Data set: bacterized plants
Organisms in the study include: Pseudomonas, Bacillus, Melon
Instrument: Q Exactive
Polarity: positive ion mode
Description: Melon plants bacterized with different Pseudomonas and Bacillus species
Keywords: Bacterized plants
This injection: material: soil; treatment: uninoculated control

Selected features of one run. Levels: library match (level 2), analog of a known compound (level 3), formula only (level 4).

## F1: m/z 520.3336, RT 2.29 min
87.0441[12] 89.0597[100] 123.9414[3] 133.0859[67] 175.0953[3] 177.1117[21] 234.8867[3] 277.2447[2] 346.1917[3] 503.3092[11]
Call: Fragment formulas: 177.1117 C8H17O4+, 133.0859 C6H13O3+, 89.0597 C4H9O2+, 87.0441 C4H7O2+. C22H46O12, seen as [M+NH4]+. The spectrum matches undecaethylene glycol, OCCOCCOCCOCCOCCOCCOCCOCCOCCOCCOCCO (MSI level 2).

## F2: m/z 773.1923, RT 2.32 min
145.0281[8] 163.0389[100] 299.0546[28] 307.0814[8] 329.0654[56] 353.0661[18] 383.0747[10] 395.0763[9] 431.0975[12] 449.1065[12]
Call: Main product ions: 449.1065 C21H21O11+, 431.0975 C21H19O10+, 353.0661 C19H13O7+, 329.0654 C17H13O7+, 299.0546 C16H11O6+, 163.0389 C9H7O3+. Likely formula C36H36O19 ([M+H]+, ion C36H37O19+). Likely class: Flavonoids.
Possible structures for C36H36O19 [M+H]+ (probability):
O=C(C=Cc1ccc(O)c(O)c1)OCC1OC(OC2C(c3c(O)cc4oc(-c5ccc(O)c(O)c5)cc(=O)c4c3O)OC(CO)C(O)C2O)C(O)C(O)C1O (in silico), p=0.14
O=C(C=Cc1ccc(O)c(O)c1)OCC1OC(Oc2cc3oc(-c4ccc(O)c(O)c4)cc(=O)c3c(O)c2C2OC(CO)C(O)C(O)C2O)C(O)C(O)C1O (in silico), p=0.06
something else, p=0.80

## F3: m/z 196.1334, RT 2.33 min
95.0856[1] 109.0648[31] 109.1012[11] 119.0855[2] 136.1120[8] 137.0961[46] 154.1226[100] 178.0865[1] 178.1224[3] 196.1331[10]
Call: Fragment formulas: 154.1226 C9H16NO+, 137.0961 C9H13O+, 136.1120 C9H14N+, 109.1012 C8H13+, 109.0648 C7H9O+. Ion formula C11H18NO2+; adduct and structure open.

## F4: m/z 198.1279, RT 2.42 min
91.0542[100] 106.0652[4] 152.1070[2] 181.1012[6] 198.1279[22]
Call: Ion formula C14H16N+; adduct and structure open. Likely class: Benzene and substituted derivatives.

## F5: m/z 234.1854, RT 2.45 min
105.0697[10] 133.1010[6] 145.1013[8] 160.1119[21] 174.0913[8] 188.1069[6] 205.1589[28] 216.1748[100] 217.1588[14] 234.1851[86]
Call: Fragments: 216.1748 C15H22N+, 205.1589 C14H21O+. Ion formula C15H24NO+; adduct and structure open.

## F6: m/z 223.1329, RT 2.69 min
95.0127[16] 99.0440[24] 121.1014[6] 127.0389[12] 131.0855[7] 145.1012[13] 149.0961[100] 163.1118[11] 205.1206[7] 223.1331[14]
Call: Assigned ions: 149.0961 C10H13O+, 99.0440 C5H7O2+. Ion formula C13H19O3+; adduct and structure open.

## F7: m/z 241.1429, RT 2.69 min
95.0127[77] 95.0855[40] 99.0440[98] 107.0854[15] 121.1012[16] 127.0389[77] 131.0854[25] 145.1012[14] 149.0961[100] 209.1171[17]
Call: Fragment formulas: 149.0961 C10H13O+, 127.0389 C6H7O3+, 99.0440 C5H7O2+, 95.0127 C5H3O2+. Likely formula C13H20O4 ([M+H]+, ion C13H21O4+).

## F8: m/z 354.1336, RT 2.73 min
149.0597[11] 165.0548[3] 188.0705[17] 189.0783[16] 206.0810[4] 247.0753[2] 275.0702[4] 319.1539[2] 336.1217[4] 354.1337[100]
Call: Assigned ions: 336.1217 C20H18NO4+, 275.0702 C18H11O3+, 206.0810 C11H12NO3+, 188.0705 C11H10NO2+, 165.0548 C9H9O3+, 149.0597 C9H9O2+. Neutral formula C20H19NO5 ([M+H]+); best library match Protopine, SMILES CN1CCc2cc3c(cc2C(=O)Cc2ccc4c(c2C1)OCO4)OCO3. The isomer 3-methyl-8,10,20,22-tetraoxa-3-azapentacyclo[15.7.0.0,.0,.0,]tetracosa-1(17),5,7(11),12,18,23-hexaen-14-one (CN1Cc2cc3c(cc2CCC(=O)c2cc4c(cc2C1)OCO4)OCO3) fits about as well.

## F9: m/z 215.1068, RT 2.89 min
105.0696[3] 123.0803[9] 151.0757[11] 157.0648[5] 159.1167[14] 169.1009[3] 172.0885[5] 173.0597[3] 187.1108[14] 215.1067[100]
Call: Fragments: 187.1108 C13H15O+, 159.1167 C12H15+, 151.0757 C9H11O2+, 123.0803 C8H11O+. Ion formula C14H15O2+; adduct and structure open.

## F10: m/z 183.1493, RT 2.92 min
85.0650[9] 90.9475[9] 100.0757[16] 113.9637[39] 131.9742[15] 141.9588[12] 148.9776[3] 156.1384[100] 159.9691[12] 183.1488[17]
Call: Fragments: 156.1384 C9H18NO+, 100.0757 C5H10NO+. Likely formula C10H18N2O ([M+H]+, ion C10H19N2O+).

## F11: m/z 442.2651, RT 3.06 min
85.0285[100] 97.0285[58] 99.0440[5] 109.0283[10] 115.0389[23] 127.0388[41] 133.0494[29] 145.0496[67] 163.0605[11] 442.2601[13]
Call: Assigned ions: 145.0496 C6H9O4+, 127.0388 C6H7O3+, 97.0285 C5H5O2+, 85.0285 C4H5O2+. [M+NH4]+ of C19H36O10: CCCCCCCCOC1OC(COC2OCC(O)C(O)C2O)C(O)C(O)C1O, or an isomer much like it. Likely class: Fatty Acyls.
Possible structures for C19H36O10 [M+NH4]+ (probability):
CCCCCCCCOC1OC(COC2OCC(O)C(O)C2O)C(O)C(O)C1O, p=0.14
something else, p=0.86

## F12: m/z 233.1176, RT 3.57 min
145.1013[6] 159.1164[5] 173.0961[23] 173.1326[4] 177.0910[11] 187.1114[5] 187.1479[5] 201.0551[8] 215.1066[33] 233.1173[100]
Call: Fragments: 215.1066 C14H15O2+, 187.1114 C13H15O+, 177.0910 C11H13O2+, 173.0961 C12H13O+, 159.1164 C12H15+, 145.1013 C11H13+. Ion formula C14H17O3+; adduct and structure open.

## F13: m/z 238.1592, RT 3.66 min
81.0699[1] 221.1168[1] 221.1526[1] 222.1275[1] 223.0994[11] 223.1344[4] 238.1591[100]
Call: Not annotated.

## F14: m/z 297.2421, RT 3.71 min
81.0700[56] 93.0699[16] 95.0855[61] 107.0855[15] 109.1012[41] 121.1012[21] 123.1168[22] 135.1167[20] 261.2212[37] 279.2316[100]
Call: Peaks explained: 279.2316 C18H31O2+, 261.2212 C18H29O+, 123.1168 C9H15+, 109.1012 C8H13+, 95.0855 C7H11+, 81.0700 C6H9+. Ion formula C18H33O3+; adduct and structure open.

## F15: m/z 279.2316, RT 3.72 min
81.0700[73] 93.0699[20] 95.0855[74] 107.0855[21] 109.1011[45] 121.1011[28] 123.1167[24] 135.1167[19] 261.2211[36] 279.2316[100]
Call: Peaks explained: 95.0855 C7H11+, 81.0700 C6H9+. Ion formula C18H31O2+; adduct and structure open. Possibly formed in the source. May be an in-source fragment of F14.

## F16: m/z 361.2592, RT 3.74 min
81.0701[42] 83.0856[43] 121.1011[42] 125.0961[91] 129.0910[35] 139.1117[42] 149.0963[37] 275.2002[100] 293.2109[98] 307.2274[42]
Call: Fragments: 293.2109 C18H29O3+, 275.2002 C18H27O2+, 125.0961 C8H13O+, 83.0856 C6H11+. Likely formula C19H36O6 ([M+H]+, ion C19H37O6+).

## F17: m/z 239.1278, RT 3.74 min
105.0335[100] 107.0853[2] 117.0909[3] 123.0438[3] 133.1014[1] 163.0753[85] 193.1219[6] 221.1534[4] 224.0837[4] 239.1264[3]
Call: Fragments: 163.0753 C10H11O2+, 105.0335 C7H5O+. Likely formula C13H18O4 ([M+H]+, ion C13H19O4+).

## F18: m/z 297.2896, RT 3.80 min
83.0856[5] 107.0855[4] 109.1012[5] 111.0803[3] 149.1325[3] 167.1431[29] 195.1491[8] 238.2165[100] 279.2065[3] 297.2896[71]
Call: Peaks explained: 238.2165 C15H28NO+, 167.1431 C11H19O+. Ion formula C18H37N2O+; adduct and structure open.

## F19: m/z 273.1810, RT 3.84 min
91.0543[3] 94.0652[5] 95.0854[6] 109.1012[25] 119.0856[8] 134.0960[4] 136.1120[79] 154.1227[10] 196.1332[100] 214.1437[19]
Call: Likely formula C13H21NO4 ([M+NH4]+, ion C13H25N2O4+).

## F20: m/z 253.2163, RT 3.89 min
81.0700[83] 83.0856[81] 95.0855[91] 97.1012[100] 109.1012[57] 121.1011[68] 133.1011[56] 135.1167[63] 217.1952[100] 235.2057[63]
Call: Fragment formulas: 217.1952 C16H25+, 97.1012 C7H13+, 95.0855 C7H11+. Ion formula C16H29O2+; adduct and structure open.

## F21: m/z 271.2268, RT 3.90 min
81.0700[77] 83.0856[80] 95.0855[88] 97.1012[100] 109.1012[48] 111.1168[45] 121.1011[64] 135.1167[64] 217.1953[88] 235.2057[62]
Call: Peaks explained: 217.1953 C16H25+, 135.1167 C10H15+, 97.1012 C7H13+, 95.0855 C7H11+, 83.0856 C6H11+, 81.0700 C6H9+. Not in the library, but it fragments like 12-Hydroxy lauric acid (O=C(O)CCCCCCCCCCCO) offset by +54.0470 = +C4H6. Formula C16H30O3, [M+H]+. Treat the relationship as a lead only.

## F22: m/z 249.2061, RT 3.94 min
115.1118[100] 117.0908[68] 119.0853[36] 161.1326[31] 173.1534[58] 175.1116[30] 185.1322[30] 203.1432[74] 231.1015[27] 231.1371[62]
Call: Main product ions: 173.1534 C10H21O2+, 117.0908 C6H13O2+, 115.1118 C7H15O+. Likely formula C13H28O4 ([M+H]+, ion C13H29O4+). Likely class: Organooxygen compounds.

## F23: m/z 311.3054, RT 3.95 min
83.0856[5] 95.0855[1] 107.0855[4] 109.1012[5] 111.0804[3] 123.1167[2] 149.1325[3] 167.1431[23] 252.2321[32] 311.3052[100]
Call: Main product ions: 252.2321 C16H30NO+, 167.1431 C11H19O+. Ion formula C19H39N2O+; adduct and structure open.

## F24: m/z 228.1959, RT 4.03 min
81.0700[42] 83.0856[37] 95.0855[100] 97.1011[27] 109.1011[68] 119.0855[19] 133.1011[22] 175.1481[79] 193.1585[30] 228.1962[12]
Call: Fragments: 175.1481 C13H19+, 109.1011 C8H13+, 95.0855 C7H11+. Ion formula C13H26NO2+; adduct and structure open.

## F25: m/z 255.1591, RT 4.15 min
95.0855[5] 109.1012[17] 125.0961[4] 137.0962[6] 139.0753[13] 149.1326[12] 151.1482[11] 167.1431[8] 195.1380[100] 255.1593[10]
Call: Assigned ions: 195.1380 C12H19O2+, 149.1326 C11H17+, 139.0753 C8H11O2+, 109.1012 C8H13+. Ion formula C14H23O4+; adduct and structure open.

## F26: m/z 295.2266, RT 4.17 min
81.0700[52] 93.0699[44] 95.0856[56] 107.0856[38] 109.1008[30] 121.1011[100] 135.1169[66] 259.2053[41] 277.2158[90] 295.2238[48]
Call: Fragments: 277.2158 C18H29O2+, 121.1011 C9H13+. Ion formula C18H31O3+; adduct and structure open.

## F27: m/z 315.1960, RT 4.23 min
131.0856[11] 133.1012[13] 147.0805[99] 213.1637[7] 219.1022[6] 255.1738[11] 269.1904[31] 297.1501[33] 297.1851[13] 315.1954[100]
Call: Main product ions: 269.1904 C19H25O+, 147.0805 C10H11O+, 133.1012 C10H13+. Ion formula C20H27O3+; adduct and structure open.

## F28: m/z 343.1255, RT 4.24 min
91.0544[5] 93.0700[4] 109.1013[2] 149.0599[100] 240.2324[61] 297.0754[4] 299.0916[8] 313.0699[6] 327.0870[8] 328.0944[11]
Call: Not annotated.

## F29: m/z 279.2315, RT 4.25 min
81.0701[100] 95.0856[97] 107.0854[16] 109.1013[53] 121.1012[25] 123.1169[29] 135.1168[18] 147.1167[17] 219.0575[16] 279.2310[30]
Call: Fragment formulas: 95.0856 C7H11+, 81.0701 C6H9+. Tentative: FA 18:3 (C18H30O2, [M+H]+).

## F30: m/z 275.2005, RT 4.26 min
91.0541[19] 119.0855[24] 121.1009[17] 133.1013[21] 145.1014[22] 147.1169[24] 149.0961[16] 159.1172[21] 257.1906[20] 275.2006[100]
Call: Peaks explained: 257.1906 C18H25O+, 159.1172 C12H15+, 147.1169 C11H15+, 145.1014 C11H13+, 133.1013 C10H13+, 119.0855 C9H11+. Ion formula C18H27O2+; adduct and structure open.
